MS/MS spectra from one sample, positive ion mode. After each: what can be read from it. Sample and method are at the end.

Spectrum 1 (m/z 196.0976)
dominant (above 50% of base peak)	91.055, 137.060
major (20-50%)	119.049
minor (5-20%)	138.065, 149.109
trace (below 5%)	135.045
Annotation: Composition C10H14NO3+; not identified further. Likely class: Phenols. Estimated probability 1.00. Eluted at 60 s.
Annotated peaks: 91.055 = C7H7+ | 119.049 = C8H7O+ loss of C2H7NO2 | 135.045 = C8H7O2+ loss of C2H7NO | 137.060 = C8H9O2+ loss of C2H5NO

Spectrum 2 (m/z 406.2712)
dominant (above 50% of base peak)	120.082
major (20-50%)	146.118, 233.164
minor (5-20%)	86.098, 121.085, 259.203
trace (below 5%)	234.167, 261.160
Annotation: Likely formula C22H35N3O4 ([M+H]+, ion C22H36N3O4+). Likely class: Polypeptides. Estimated probability 0.98. Eluted at 293 s.
Annotated peaks: 86.098 = C5H12N+ | 120.082 = C8H10N+ | 146.118 = C7H16NO2+ | 259.203 = C13H27N2O3+ | 261.160 = C15H21N2O2+

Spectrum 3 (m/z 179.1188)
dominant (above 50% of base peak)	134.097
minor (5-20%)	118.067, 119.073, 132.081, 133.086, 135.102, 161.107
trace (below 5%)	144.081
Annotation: Composition C10H15N2O+; not identified further. Estimated probability 1.00. Eluted at 37 s.
Annotated peaks: 119.073 = C8H9N+• | 132.081 = C9H10N+ loss of CH5NO | 134.097 = C9H12N+ loss of CH3NO | 144.081 = C10H10N+ loss of H2O + NH3

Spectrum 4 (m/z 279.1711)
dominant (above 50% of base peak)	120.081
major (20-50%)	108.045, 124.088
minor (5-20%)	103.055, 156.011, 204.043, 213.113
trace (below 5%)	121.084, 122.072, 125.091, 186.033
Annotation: Likely formula C15H22N2O3 ([M+H]+, ion C15H23N2O3+). Likely class: Carboxylic acids and derivatives. Estimated probability 0.99. Eluted at 209 s.
Annotated peaks: 103.055 = C8H7+ | 108.045 = C6H6NO+ | 120.081 = C8H10N+
Candidates for C15H22N2O3 [M+H]+, with the chance of each: H-Phe-Leu-OH, CC(C)CC(NC(=O)C(N)Cc1ccccc1)C(=O)O 0.06 | Phenylalanylisoleucine, CCC(C)C(NC(=O)C(N)Cc1ccccc1)C(=O)O 0.04 | not listed 0.90

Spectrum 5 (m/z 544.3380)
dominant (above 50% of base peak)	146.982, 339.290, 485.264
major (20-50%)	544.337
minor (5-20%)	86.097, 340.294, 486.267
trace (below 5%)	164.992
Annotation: Composition C26H52NNaO7P+; not identified further. Likely class: Glycerophospholipids. Estimated probability 1.00. Eluted at 425 s.
Annotated peaks: 86.097 = C5H12N+ | 146.982 = C2H5NaO4P+ | 485.264 = C23H43NaO7P+ loss of C3H9N | 544.337 = precursor

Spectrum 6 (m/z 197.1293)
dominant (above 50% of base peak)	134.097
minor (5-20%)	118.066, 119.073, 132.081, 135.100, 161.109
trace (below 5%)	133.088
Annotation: Level 3: related to the [M+H]+ ion of 3-Methyl-L-phenylalanine, Cc1cccc(CC(N)C(=O)O)c1, with +H3N (+17.0265 Da). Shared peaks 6, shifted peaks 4. That gives C10H17N2O2+. Most simply ammonia added, most simply the ammonium adduct of the same compound, position undetermined. The formula is firmer than the structure. Eluted at 37 s.
Annotated peaks: 118.066 = C8H8N+ loss of C2H9NO2 | 119.073 = C8H9N+• | 132.081 = C9H10N+ loss of CH7NO2 | 134.097 = C9H12N+ loss of CH5NO2

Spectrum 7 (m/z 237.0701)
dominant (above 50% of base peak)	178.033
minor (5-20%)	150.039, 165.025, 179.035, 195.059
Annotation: Likely formula C11H12N2O2S ([M+H]+, ion C11H13N2O2S+). Estimated probability 0.86. Eluted at 203 s.
Annotated peaks: 150.039 = C8H8NS+ loss of C3H5NO2 | 165.025 = C8H7NOS+• | 178.033 = C9H8NOS+ loss of C2H5NO | 195.059 = C9H11N2OS+ loss of C2H2O
Candidates for C11H12N2O2S [M+H]+, with the chance of each: N-[2-(6-oxo-7H-1,3-benzothiazol-2-yl)ethyl]acetamide, CC(=O)NCCc1nc2c(s1)CC(=O)C=C2 0.28 | CC(=O)NCCc1ccc2[nH]c(=O)sc2c1 (in silico) 0.04 | N-[2-(2-imino-1,3-benzoxathiol-5-yl)ethyl]acetamide, CC(=O)NCCc1ccc2oc(=N)sc2c1 0.04 | not listed 0.64

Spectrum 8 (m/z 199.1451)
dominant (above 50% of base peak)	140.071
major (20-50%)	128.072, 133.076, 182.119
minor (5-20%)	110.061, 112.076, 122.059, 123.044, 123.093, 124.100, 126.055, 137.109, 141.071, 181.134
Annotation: Composition C10H19N2O2+; not identified further. Estimated probability 0.97. Eluted at 22 s.
Annotated peaks: 110.061 = C6H8NO+ loss of C4H11NO | 112.076 = C6H10NO+ loss of C4H9NO | 123.093 = C7H11N2+ loss of C3H8O2 | 126.055 = C6H8NO2+ loss of C4H11N | 128.072 = C6H10NO2+ loss of C4H9N | 133.076 = C8H9N2+ loss of C2H10O2 | 137.109 = C8H13N2+ loss of C2H6O2 | 140.071 = C7H10NO2+ loss of C3H9N | 181.134 = C10H17N2O+ loss of H2O | 182.119 = C10H16NO2+ loss of NH3

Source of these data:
Source given for the study: food metagenome
MS platform: maXis
Preparation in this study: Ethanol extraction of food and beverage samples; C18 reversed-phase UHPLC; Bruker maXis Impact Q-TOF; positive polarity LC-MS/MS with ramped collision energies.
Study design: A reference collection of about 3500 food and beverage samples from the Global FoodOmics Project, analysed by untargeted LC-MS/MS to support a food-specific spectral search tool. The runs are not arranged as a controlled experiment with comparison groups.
Material: food and beverage
Extract: ethanol
Method: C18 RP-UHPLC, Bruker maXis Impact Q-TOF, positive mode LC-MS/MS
Dataset: Global Foodomics dataset 3500
